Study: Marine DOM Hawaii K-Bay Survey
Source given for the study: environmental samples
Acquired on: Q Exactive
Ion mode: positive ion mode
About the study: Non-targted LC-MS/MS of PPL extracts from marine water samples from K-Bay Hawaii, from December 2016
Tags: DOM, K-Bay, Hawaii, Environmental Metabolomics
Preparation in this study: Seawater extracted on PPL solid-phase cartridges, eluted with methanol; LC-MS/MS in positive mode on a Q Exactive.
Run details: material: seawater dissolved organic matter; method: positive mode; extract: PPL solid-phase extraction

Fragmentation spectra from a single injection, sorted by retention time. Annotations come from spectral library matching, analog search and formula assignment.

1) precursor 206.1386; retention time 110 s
76.076;100[C3H10NO+ (loss of C6H10O3)] 95.049;7[C6H7O+ (loss of C3H13NO3)] 102.055;29[C4H8NO2+ (loss of C5H12O2)] 103.075;6[C5H11O2+ (loss of C4H9NO2)] 113.060;5[C6H9O2+ (loss of C3H11NO2)] 162.091;5 170.117;18[C9H16NO2+ (loss of 2 H2O)] 188.128;34[C9H18NO3+ (loss of H2O)] 189.130;4 206.138;71[C9H20NO4+ (precursor)]
Level 3: C9H19NO4 | [M+H]+ | Dexpanthenol or isomer | CC(C)(CO)C(O)C(=O)NCCCO. Compound class: Lipids and lipid-like molecules / Fatty Acyls.

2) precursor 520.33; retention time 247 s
87.044;11[C4H7O2+] 89.060;100[C4H9O2+] 90.063;7 131.070;4[C6H11O3+] 133.086;74[C6H13O3+] 177.112;16[C8H17O4+] 210.110;10 333.135;5 447.346;6 503.307;9[C22H47O12+ (loss of NH3)]
Tentative: undecaethylene glycol (C22H46O12, [M+NH4]+), OCCOCCOCCOCCOCCOCCOCCOCCOCCOCCOCCO, or a close isomer. Belongs to Organic oxygen compounds > Organooxygen compounds.

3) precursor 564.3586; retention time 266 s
87.044;12[C4H7O2+] 89.060;100[C4H9O2+ (piece *CCOCCO)] 90.063;4 131.070;4[C6H11O3+] 133.086;65[C6H13O3+ (piece *CCOCCOCCO)] 134.089;4 177.112;17[C8H17O4+ (piece *CCOCCOCCOCCO)] 447.348;2 547.333;6[C24H51O13+ (loss of NH3)] 548.335;3
[M+NH4]+, C24H50O13, OCCOCCOCCOCCOCCOCCOCCOCCOCCOCCOCCOCCO, dodecaethylene glycol [level 2]. (Organic oxygen compounds > Organooxygen compounds)

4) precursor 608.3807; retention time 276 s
87.044;13[C4H7O2+] 89.060;100[C4H9O2+ (piece *CCOCCO)] 90.063;4 131.070;4 133.086;65[C6H13O3+ (piece *CCOCCOCCO)] 134.089;5 177.112;18[C8H17O4+ (piece *CCOCCOCCOCCO)] 221.139;3[C10H21O5+ (piece *CCOCCOCCOCCOCCO)] 447.348;2 591.358;4
[M+NH4]+ of HO-PEG13-OH (C26H54O14); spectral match. OCCOCCOCCOCCOCCOCCOCCOCCOCCOCCOCCOCCOCCO

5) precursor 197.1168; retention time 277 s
91.054;50[C7H7+ (loss of C4H10O3)] 93.070;13[C7H9+ (loss of C4H8O3)] 107.086;40[C8H11+ (loss of C3H6O3)] 133.101;38[C10H13+ (loss of CH2O2 + H2O)] 135.117;56[C10H15+ (loss of CH2O3)] 136.120;8 161.096;31[C11H13O+ (loss of 2 H2O)] 179.107;100[C11H15O2+ (loss of H2O)] 180.111;15 197.117;79[C11H17O3+ (precursor)]
Neutral formula C11H16O3 ([M+H]+); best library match Loliolide, SMILES CC1(C)CC(O)CC2(C)OC(=O)C=C12. No standard was run, so an isomer is possible.

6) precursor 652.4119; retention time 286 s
87.044;15[C4H7O2+] 89.060;100[C4H9O2+] 90.063;4 131.070;4[C6H11O3+] 133.086;61[C6H13O3+] 134.089;4 175.097;3[C8H15O4+] 177.112;18[C8H17O4+] 221.138;3[C10H21O5+] 635.386;3[C28H59O15+ (loss of NH3)]
Level 3: C28H58O15 | [M+NH4]+ | HO-PEG14-OH or isomer | C(COCCOCCOCCOCCO)OCCOCCOCCOCCOCCOCCOCCOCCOCCO

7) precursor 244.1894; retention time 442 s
81.070;10[C6H9+ (loss of C7H17NO3)] 83.086;8[C6H11+ (loss of C7H15NO3)] 95.086;10[C7H11+ (loss of C6H15NO3)] 111.044;12 163.148;17[C12H19+ (loss of CH7NO3)] 180.175;29[C12H22N+ (loss of CH2O2 + H2O)] 187.096;24 226.180;100[C13H24NO2+ (loss of H2O)] 226.214;13 227.184;21
C13H25NO3, [M+H]+: N-Undecanoylglycine or an isomer (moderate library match). C(=O)(CCCCCCCCCC)NCC(=O)O Chain, branch and double-bond positions are not determined.

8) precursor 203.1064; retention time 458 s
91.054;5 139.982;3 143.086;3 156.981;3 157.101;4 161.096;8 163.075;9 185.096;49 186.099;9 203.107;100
Unassigned.

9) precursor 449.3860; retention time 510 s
100.112;14[C6H14N+ (piece *NC1CCCCC1)] 225.196;100[C13H25N2O+] 226.200;16
Neutral formula C13H24N2O ([2M+H]+); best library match Dicyclohexylurea, SMILES O=C(NC1CCCCC1)NC1CCCCC1. A positional isomer or stereoisomer could give the same spectrum.

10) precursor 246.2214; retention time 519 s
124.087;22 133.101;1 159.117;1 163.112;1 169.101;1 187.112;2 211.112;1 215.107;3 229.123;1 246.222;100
Unknown.

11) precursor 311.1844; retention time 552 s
153.055;9 181.049;5 191.107;4[C12H15O2+ (loss of C6H11NNa)] 209.117;100[C13H16NNa+•] 210.121;17 237.112;77[C14H16NNaO+•] 238.115;15 255.122;15[C14H18NNaO2+•] 293.174;6 311.185;5[C18H26NNaO2+ (precursor)]
[M+Na]+ of pranolium (C18H26NO2); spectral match. CC(C)[N+](C)(C)CC(O)COc1cccc2ccccc12. Class: Benzenoids / Naphthalenes.

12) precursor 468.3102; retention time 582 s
86.097;18[C5H12N+] 95.086;4[C7H11+] 104.107;80[C5H14NO+] 105.110;5 119.086;4 125.000;7[C2H6O4P+] 184.073;100[C5H15NO4P+] 185.077;6 450.297;9[C22H45NO6P+ (loss of H2O)] 468.308;19[C22H47NO7P+ (precursor)]
Fragments are those of a lysophosphatidylcholine. Mass fits LPC 14:0, C22H46NO7P, as [M+H]+. Branching and the place of the chain on the backbone are not determined.

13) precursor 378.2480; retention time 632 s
111.008;3[C5H3O3+] 129.018;100[C5H5O4+] 130.021;7 139.002;5 157.013;7[C6H5O5+] 185.081;69[C9H13O4+ (loss of C9H23NO3)] 186.084;9 259.154;12[C13H23O5+ (loss of C5H13NO2)] 260.157;2
Neutral formula C18H32O7 ([M+NH4]+); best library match Tributyl citrate, SMILES O(CCCC)C(=O)CC(O)(CC(=O)OCCCC)C(=O)OCCCC. Regioisomers cannot be ruled out by MS2.

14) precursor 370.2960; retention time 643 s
85.101;28[C6H13+] 89.060;37 93.070;11[C7H9+] 121.065;85[C8H9O+] 133.086;23 139.075;9[C8H11O2+] 165.091;64[C10H13O2+] 227.128;100[C12H19O4+ (loss of C9H21N)] 228.131;16 329.189;13
C21H36O4, [M+NH4]+: MG 18:3 or an isomer (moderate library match).

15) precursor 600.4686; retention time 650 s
85.101;15[C6H13+] 87.044;7[C4H7O2+] 89.060;100[C4H9O2+] 117.091;7[C6H13O2+] 133.086;57[C6H13O3+] 134.089;5 177.113;17[C8H17O4+] 257.247;4[C16H33O2+] 447.349;5 583.441;5[C30H63O10+ (loss of NH3)]
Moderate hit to Polidocanol, CCCCCCCCCCCCOCCOCCOCCOCCOCCOCCOCCOCCOCCO; C30H62O10 as [M+NH4]+. The formula is firmer than the structure. The spectrum does not place double bonds or branches. (Organic oxygen compounds / Organooxygen compounds)

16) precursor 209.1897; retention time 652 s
93.070;19[C7H9+ (loss of C7H16O)] 95.086;27[C7H11+ (loss of C7H14O)] 107.086;50[C8H11+ (loss of C6H14O)] 109.101;21[C8H13+ (loss of C6H12O)] 111.080;33[C7H11O+ (loss of C7H14)] 125.096;68[C8H13O+ (piece *C#CC(C)(O)CC(C)C)] 135.117;76[C10H15+ (loss of C4H10O)] 153.127;60[C10H17O+ (loss of C4H8)] 167.143;32[C11H19O+ (loss of C3H6)] 209.190;100[C14H25O+ (precursor)]
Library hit: 2,4,7,9-Tetramethyl-5-decyne-4,7-diol; C14H26O2; [M+H-H2O]+; CC(C)CC(C)(O)C#CC(C)(O)CC(C)C. Stereochemistry is not determined. Compound class: Organic oxygen compounds / Organooxygen compounds.

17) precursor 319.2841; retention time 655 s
85.101;16[C6H13+] 89.060;100 90.063;5 107.070;4[C4H11O3+] 133.086;17 151.097;29[C6H15O4+ (loss of C12H24)] 152.100;2
[M+H]+ of C18H38O4. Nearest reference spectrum Triethylene Glycol Monododecyl Ether, C(CCC)CCCCCCCCOCCOCCOCCO; the fit is partial, so an isomer is as likely. Branching and double-bond position are not determined by this spectrum.

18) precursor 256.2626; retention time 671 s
83.086;1[C6H11+ (loss of C10H23NO)] 85.101;1[C6H13+ (loss of C10H21NO)] 88.076;12[C4H10NO+ (loss of C12H24)] 97.101;1[C7H13+ (loss of C9H21NO)] 100.076;1[C5H10NO+ (loss of C11H24)] 102.091;8[C5H12NO+ (loss of C11H22)] 103.095;1 116.107;2[C6H14NO+ (loss of C10H20)] 130.123;1[C7H16NO+ (loss of C9H18)] 256.263;100[C16H34NO+ (precursor)]
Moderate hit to Palmitamide, CCCCCCCCCCCCCCCC(N)=O; C16H33NO as [M+H]+. The formula is firmer than the structure. Shorthand FA 16:0 amide. Chain, branch and double-bond positions are not determined. Belongs to Lipids and lipid-like molecules > Fatty Acyls.

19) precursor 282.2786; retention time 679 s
81.070;31[C6H9+] 83.086;59[C6H11+ (loss of C12H25NO)] 95.086;37[C7H11+ (loss of C11H25NO)] 97.101;61[C7H13+ (loss of C11H23NO)] 111.117;29[C8H15+ (loss of C10H21NO)] 121.101;27[C9H13+ (loss of C9H23NO)] 135.117;33[C10H15+ (loss of C8H21NO)] 247.242;40[C18H31+ (loss of H2O + NH3)] 265.252;37[C18H33O+ (loss of NH3)] 282.279;100[C18H36NO+ (precursor)]
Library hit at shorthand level: FA 18:1 amide | C18H35NO | [M+H]+. Double-bond position and branching are not determined. Class: fatty acid amide.

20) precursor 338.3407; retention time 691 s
81.070;84[C6H9+] 83.086;74[C6H11+] 95.085;85[C7H11+] 97.101;100[C7H13+] 109.101;81[C8H13+] 111.117;46[C8H15+] 135.117;47[C10H15+] 149.132;45[C11H17+ (loss of C11H27NO)] 321.315;51[C22H41O+ (loss of NH3)] 338.342;90[C22H44NO+ (precursor)]
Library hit: NCCCCCCCCCCCCCCCC(=O)C1CCCCC1; C22H43NO; [M+H]+. Could also be FA 22:1 amide.

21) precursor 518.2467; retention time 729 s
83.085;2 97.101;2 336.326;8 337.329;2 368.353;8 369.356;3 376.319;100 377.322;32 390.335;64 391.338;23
Unknown.

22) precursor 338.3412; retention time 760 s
81.070;41[C6H9+] 83.086;73[C6H11+] 95.086;50[C7H11+] 97.101;73[C7H13+] 109.101;35[C8H13+] 121.101;33[C9H13+] 135.117;38[C10H15+] 303.304;35[C22H39+ (loss of H2O + NH3)] 321.315;46[C22H41O+ (loss of NH3)] 338.342;100[C22H44NO+ (precursor)]
[M+H]+ of FA 22:1 amide, C22H43NO; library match, given at the level the spectrum supports. Double-bond position and branching are not determined.

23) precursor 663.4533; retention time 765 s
327.078;27[C18H16O4P+] 383.141;44[C22H24O4P+] 439.203;63[C26H32O4P+] 440.207;20 495.266;100[C30H40O4P+ (loss of C12H24)] 496.269;37 551.328;53[C34H48O4P+ (loss of C8H16)] 552.332;25 607.391;30[C38H56O4P+ (loss of C4H8)] 608.395;16[C38H57O4P+•]
C42H63O4P, seen as [M+H]+. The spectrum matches Tris(2,4-di-tert-butylphenyl)phosphate, c1c(C(C)(C)C)ccc(OP(=O)(Oc2ccc(C(C)(C)C)cc2C(C)(C)C)Oc2ccc(C(C)(C)C)cc2C(C)(C)C)c1C(C)(C)C (MSI level 2).

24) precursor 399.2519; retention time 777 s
83.085;27[C6H11+] 91.929;8 98.985;7[H4O4P+] 101.096;39[C6H13O+ (piece *CCOCCCC)] 143.010;17[C2H8O5P+] 156.139;11 199.072;100[C6H16O5P+] 299.161;40[C12H28O6P+ (piece *OP(=O)(OCCOCCCC)OCCOCCCC)]
Putatively Tri(butoxyethyl)phosphate (C18H39O7P, [M+H]+): CCCCOCCOP(=O)(OCCOCCCC)OCCOCCCC. (Organic acids and derivatives / Organic phosphoric acids and derivatives)
